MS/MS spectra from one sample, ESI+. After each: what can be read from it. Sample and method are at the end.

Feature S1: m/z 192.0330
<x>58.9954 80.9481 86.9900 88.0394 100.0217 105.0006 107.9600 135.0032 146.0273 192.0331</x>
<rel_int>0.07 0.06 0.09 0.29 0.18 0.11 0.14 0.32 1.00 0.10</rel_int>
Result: C6H10NO4S+; most likely C6H9NO4S as [M+H]+. No structure assigned. Class: Carboxylic acids and derivatives. RT 46 s.
Candidates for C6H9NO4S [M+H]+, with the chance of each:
2-methyl-1,3-thiazolidine-2,4-dicarboxylic acid, CC1(C(=O)O)NC(C(=O)O)CS1, p=49%
2-(carboxymethyl)-1,3-thiazolidine-4-carboxylic acid, O=C(O)CC1NC(C(=O)O)CS1, p=10%
2-methyl-1,3-thiazolidine-2,5-dicarboxylic acid, CC1(C(=O)O)NCC(C(=O)O)S1, p=5%
thiomorpholine-2,5-dicarboxylic acid, O=C(O)C1CSC(C(=O)O)CN1, p=5%
other, p=31%
Annotated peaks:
58.9954 C2H3S+
86.9900 C3H3OS+
88.0394 C3H6NO2+
100.0217 C4H6NS+
105.0006 C3H5O2S+
146.0273 C5H8NO2S+
192.0331 precursor

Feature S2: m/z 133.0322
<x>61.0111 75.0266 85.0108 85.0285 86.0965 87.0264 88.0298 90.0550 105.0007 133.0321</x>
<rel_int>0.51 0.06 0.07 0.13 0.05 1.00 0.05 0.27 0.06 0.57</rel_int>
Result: C5H9O2S+; most likely C5H8O2S as [M+H]+. No structure assigned. RT 51 s.
Candidates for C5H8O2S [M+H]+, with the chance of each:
3-methylsulfanyloxolan-2-one, CSC1CCOC1=O, p=42%
other, p=58%
Annotated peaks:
61.0111 C2H5S+
75.0266 C3H7S+
85.0108 C4H5S+
85.0285 C4H5O2+
87.0264 C4H7S+
105.0007 C3H5O2S+
133.0321 precursor

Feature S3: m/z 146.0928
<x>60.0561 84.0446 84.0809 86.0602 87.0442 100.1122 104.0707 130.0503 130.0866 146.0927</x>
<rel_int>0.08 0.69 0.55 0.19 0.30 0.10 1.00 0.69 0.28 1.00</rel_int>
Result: C5H12N3O2+; most likely C5H11N3O2 as [M+H]+. No structure assigned. RT 51 s.
Candidates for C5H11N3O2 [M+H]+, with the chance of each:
4-guanidinobutanoic acid, NC(N)=NCCCC(=O)O, p=28%
other, p=72%
Annotated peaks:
84.0446 C4H6NO+
86.0602 C4H8NO+
87.0442 C4H7O2+
104.0707 C4H10NO2+
146.0927 precursor

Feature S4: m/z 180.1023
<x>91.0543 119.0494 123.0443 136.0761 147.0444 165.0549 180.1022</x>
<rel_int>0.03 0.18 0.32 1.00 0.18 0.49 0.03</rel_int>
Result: Composition C10H14NO2+; not identified further. RT 57 s.
Annotated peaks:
119.0494 C8H7O+
123.0443 C7H7O2+
136.0761 C8H10NO+
180.1022 precursor

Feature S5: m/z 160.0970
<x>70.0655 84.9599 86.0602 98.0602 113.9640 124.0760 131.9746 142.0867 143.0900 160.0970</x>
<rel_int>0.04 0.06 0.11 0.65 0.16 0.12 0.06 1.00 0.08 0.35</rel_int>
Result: C7H14NO3+; most likely C7H13NO3 as [M+H]+. No structure assigned. Class: Pyrrolidines. RT 61 s.
Candidates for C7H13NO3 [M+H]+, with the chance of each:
1-(2,3-dihydroxypropyl)pyrrolidin-2-one, O=C1CCCN1CC(O)CO (in silico), p=17%
other, p=83%
Annotated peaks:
70.0655 C4H8N+
86.0602 C4H8NO+
98.0602 C5H8NO+
124.0760 C7H10NO+
142.0867 C7H12NO2+
160.0970 precursor

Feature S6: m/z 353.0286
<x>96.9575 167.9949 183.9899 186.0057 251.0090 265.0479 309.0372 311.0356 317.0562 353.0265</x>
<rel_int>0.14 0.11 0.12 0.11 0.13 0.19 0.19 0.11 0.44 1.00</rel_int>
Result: No confident match or formula. RT 146 s.

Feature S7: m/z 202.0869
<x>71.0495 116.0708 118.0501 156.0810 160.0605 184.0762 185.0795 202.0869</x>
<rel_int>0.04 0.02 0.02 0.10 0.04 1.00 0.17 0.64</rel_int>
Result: Formula C12H11NO2 ([M+H]+), rings plus double bonds: 8. No structure assigned. RT 162 s.
Annotated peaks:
156.0810 C11H10N+
184.0762 C12H10NO+
202.0869 precursor

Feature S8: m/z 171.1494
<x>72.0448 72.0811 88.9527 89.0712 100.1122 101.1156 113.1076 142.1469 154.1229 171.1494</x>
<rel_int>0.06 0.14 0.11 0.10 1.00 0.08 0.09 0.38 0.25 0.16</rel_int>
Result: C9H19N2O+; most likely C9H18N2O as [M+H]+. No structure assigned. RT 178 s.
Annotated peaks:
72.0448 C3H6NO+
72.0811 C4H10N+
89.0712 C3H9N2O+
100.1122 C6H14N+
113.1076 C6H13N2+
154.1229 C9H16NO+
171.1494 precursor

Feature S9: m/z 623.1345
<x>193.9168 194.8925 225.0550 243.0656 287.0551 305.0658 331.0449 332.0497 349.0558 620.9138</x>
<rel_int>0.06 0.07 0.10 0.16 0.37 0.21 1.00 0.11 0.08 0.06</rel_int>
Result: Unknown. RT 179 s.

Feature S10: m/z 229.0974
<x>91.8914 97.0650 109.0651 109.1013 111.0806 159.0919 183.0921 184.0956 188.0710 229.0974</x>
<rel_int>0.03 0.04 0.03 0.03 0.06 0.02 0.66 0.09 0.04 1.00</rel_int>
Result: Tentative composition C13H13N2O2+. RT 203 s.
Candidates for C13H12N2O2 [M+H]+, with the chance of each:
CC1=NC(C(=O)O)Cc2c1[nH]c1ccccc21, p=31%
other, p=69%
Annotated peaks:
97.0650 C6H9O+
109.0651 C7H9O+
183.0921 C12H11N2+
188.0710 C11H10NO2+
229.0974 precursor

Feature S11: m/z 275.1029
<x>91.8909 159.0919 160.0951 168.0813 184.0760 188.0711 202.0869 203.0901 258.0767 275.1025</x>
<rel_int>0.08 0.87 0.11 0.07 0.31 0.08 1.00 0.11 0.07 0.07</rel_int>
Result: Level 4: C14H14N2O4 | [M+H]+. RT 204 s.
Annotated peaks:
159.0919 C10H11N2+
168.0813 C12H10N+
184.0760 C12H10NO+
188.0711 C11H10NO2+
202.0869 C12H12NO2+
258.0767 C14H12NO4+
275.1025 precursor

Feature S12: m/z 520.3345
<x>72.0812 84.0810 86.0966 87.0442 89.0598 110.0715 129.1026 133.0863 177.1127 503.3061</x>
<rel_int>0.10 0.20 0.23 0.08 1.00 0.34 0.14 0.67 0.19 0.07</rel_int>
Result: Composition C22H50NO12+; not identified further. Class: Organooxygen compounds. RT 205 s.
Annotated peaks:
87.0442 C4H7O2+
89.0598 C4H9O2+
133.0863 C6H13O3+
177.1127 C8H17O4+
503.3061 C22H47O12+

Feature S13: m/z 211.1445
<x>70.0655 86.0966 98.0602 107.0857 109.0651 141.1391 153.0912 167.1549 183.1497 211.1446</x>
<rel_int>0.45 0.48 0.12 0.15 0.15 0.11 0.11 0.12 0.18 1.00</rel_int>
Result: Composition C11H19N2O2+; not identified further. RT 206 s.
Annotated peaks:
70.0655 C4H8N+
86.0966 C5H12N+
98.0602 C5H8NO+
107.0857 C8H11+
109.0651 C7H9O+
141.1391 C8H17N2+
153.0912 C9H13O2+
167.1549 C10H19N2+
183.1497 C10H19N2O+
211.1446 precursor

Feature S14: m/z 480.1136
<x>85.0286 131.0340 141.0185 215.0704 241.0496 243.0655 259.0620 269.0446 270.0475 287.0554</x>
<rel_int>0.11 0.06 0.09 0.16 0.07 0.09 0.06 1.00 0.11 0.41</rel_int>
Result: C21H22NO12+; most likely C21H18O12 as [M+NH4]+. No structure assigned. RT 211 s.
Annotated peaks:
85.0286 C4H5O2+
131.0340 C5H7O4+
141.0185 C6H5O4+
215.0704 C13H11O3+
241.0496 C14H9O4+
243.0655 C14H11O4+
269.0446 C15H9O5+
287.0554 C15H11O6+

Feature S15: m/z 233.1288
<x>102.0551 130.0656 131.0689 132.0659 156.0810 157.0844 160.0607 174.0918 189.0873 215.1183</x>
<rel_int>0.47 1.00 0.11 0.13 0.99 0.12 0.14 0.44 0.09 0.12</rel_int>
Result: Composition C13H17N2O2+; not identified further. Class: Indoles and derivatives. RT 221 s.
Annotated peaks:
102.0551 C4H8NO2+
130.0656 C9H8N+
156.0810 C11H10N+
174.0918 C11H12NO+
215.1183 C13H15N2O+

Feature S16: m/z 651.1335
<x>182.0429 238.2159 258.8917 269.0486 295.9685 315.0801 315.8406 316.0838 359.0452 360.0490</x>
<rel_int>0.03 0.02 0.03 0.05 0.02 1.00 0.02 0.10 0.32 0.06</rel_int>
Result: No annotation. RT 240 s.

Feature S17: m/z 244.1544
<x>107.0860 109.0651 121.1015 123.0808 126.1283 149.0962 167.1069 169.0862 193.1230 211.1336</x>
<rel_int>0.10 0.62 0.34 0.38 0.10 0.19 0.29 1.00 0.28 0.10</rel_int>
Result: C12H22NO4+; most likely C12H18O4 as [M+NH4]+. No structure assigned. RT 243 s.
Annotated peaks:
107.0860 C8H11+
109.0651 C7H9O+
121.1015 C9H13+
123.0808 C8H11O+
149.0962 C10H13O+
167.1069 C10H15O2+
169.0862 C9H13O3+

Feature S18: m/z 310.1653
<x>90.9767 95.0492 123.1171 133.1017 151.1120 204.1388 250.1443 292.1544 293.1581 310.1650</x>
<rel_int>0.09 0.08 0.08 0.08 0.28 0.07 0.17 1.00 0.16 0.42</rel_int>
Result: Composition C16H24NO5+; not identified further. RT 311 s.
Annotated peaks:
95.0492 C6H7O+
123.1171 C9H15+
133.1017 C10H13+
151.1120 C10H15O+
204.1388 C13H18NO+
250.1443 C14H20NO3+
292.1544 C16H22NO4+
310.1650 precursor

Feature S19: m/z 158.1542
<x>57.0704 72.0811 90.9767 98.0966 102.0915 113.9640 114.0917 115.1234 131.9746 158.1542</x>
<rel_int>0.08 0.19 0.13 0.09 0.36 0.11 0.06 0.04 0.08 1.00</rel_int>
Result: C9H20NO+; most likely C9H19NO as [M+H]+. No structure assigned. RT 319 s.
Candidates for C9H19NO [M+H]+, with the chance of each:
N-(2-methylpropyl)pentanamide, CCCCC(=O)NCC(C)C, p=11%
3-methyl-N-(2-methylpropyl)butanamide, CC(C)CNC(=O)CC(C)C, p=8%
N,N-dibutylformamide, CCCCN(C=O)CCCC, p=4%
other, p=77%
Annotated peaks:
57.0704 C4H9+
72.0811 C4H10N+
98.0966 C6H12N+
102.0915 C5H12NO+
114.0917 C6H12NO+
158.1542 precursor

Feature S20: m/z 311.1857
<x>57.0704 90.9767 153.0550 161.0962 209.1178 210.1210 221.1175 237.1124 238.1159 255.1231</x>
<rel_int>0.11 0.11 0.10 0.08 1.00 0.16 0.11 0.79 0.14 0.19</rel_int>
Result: Tentative composition C17H27O5+. RT 335 s.
Annotated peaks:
57.0704 C4H9+
153.0550 C8H9O3+
161.0962 C11H13O+
209.1178 C12H17O3+
221.1175 C13H17O3+
237.1124 C13H17O4+
255.1231 C13H19O5+

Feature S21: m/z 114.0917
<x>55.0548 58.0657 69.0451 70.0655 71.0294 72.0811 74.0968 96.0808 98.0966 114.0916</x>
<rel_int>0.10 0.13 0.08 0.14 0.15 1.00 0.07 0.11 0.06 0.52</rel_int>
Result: Composition C6H12NO+; not identified further. RT 386 s.
Annotated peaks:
55.0548 C4H7+
58.0657 C3H8N+
70.0655 C4H8N+
72.0811 C4H10N+
96.0808 C6H10N+
114.0916 precursor

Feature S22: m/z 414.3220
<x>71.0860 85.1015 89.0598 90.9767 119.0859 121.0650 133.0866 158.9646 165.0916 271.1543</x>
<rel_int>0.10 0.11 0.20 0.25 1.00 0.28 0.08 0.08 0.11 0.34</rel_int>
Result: Tentative composition C23H44NO5+. RT 415 s.
Annotated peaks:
71.0860 C5H11+
85.1015 C6H13+
119.0859 C9H11+
121.0650 C8H9O+
165.0916 C10H13O2+
271.1543 C14H23O5+

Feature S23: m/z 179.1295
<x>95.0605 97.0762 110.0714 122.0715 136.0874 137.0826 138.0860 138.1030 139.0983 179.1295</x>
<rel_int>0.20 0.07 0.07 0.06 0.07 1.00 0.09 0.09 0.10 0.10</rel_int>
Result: Composition C9H15N4+; not identified further. RT 459 s.
Annotated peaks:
95.0605 C5H7N2+
97.0762 C5H9N2+
110.0714 C5H8N3+
122.0715 C6H8N3+
136.0874 C7H10N3+
137.0826 C6H9N4+
138.1030 C7H12N3+
139.0983 C6H11N4+
179.1295 precursor

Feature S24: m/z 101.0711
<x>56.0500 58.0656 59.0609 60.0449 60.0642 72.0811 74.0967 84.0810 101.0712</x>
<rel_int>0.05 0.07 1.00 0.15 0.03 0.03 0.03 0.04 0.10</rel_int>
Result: C4H9N2O+; most likely C4H8N2O as [M+H]+. No structure assigned. RT 473 s.
Annotated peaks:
56.0500 C3H6N+
58.0656 C3H8N+
59.0609 C2H7N2+
60.0449 C2H6NO+
101.0712 precursor

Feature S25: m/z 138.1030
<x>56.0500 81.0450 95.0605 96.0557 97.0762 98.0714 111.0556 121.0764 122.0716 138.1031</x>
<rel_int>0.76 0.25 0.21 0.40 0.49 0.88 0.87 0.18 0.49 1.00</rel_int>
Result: Composition C7H12N3+; not identified further. RT 492 s.
Annotated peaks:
56.0500 C3H6N+
81.0450 C4H5N2+
95.0605 C5H7N2+
96.0557 C4H6N3+
97.0762 C5H9N2+
98.0714 C4H8N3+
121.0764 C7H9N2+
122.0716 C6H8N3+
138.1031 precursor

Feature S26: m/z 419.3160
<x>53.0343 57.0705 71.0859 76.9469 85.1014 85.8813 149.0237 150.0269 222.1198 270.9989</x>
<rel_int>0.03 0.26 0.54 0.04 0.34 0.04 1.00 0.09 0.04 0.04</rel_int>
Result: Formula only (level 4): C26H42O4, [M+H]+. RT 515 s.
Annotated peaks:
57.0705 C4H9+
71.0859 C5H11+
85.1014 C6H13+
149.0237 C8H5O3+

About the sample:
Organism: Rattus norvegicus
Instrument: Q Exactive
Sex: female
Dataset: Nicotine Feeding Response Metabolomics
